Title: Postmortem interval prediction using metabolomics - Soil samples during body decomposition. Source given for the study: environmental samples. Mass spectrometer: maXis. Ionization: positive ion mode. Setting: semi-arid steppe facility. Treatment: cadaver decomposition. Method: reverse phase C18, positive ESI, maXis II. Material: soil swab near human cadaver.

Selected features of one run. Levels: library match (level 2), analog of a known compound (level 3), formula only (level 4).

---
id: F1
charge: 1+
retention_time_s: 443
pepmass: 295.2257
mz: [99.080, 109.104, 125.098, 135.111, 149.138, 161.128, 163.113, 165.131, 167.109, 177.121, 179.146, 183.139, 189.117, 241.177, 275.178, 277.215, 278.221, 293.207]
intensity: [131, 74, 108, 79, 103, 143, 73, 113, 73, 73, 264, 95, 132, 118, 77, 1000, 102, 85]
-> The ion is C18H31O3+.
Peak formulas, by exact mass: 99.080 = C6H11O+; 163.113 = C11H15O+; 183.139 = C11H19O2+; 241.177 = C14H25O3+ (loss of C4H6); 277.215 = C18H29O2+ (loss of H2O)

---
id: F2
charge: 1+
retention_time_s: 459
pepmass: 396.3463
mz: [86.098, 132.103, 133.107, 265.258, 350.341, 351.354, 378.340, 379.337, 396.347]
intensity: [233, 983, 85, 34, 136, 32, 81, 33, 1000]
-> C24H45NO3, [M+H]+: FA 18:1 amide of leucine or an isomer (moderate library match). Double-bond position and branching are not determined. Compound class: N-acyl amide.
Peak formulas, by exact mass: 86.098 = C5H12N+; 132.103 = C6H14NO2+; 350.341 = C23H44NO+ (loss of CH2O2); 378.340 = C24H44NO2+ (loss of H2O); 396.347 = C24H46NO3+ precursor

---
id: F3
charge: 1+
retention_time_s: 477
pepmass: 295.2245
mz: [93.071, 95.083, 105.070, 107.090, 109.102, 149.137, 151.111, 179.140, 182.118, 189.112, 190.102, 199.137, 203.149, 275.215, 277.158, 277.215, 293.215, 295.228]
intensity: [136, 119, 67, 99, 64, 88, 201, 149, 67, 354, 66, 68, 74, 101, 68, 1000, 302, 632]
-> The ion is C18H31O3+.
Peak formulas, by exact mass: 93.071 = C7H9+; 105.070 = C8H9+; 109.102 = C8H13+; 151.111 = C10H15O+; 277.215 = C18H29O2+ (loss of H2O); 295.228 = C18H31O3+ precursor

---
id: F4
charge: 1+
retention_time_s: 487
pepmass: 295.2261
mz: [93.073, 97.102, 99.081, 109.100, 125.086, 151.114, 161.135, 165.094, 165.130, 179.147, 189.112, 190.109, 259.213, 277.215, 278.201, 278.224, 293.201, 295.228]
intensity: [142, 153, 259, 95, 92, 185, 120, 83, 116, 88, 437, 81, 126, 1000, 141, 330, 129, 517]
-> The ion is C18H31O3+.
Peak formulas, by exact mass: 97.102 = C7H13+; 99.081 = C6H11O+; 109.100 = C8H13+; 277.215 = C18H29O2+ (loss of H2O); 295.228 = C18H31O3+ precursor

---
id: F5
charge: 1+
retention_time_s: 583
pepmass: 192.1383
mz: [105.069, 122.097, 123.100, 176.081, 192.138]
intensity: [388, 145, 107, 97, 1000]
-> C12H18NO+; most likely C12H17NO as [M+H]+. No structure assigned.
Possible structures for C12H17NO [M+H]+ (probability): C4 0 N-Acyl 2-phenylethylamine, CCCC(=O)NCCc1ccccc1 (37%); N-Phenethylisobutyramide, CC(C)C(=O)NCCc1ccccc1 (18%); not listed (45%)
Peak formulas, by exact mass: 105.069 = C8H9+ (loss of C4H9NO); 122.097 = C8H12N+ (loss of C4H6O); 192.138 = C12H18NO+ precursor
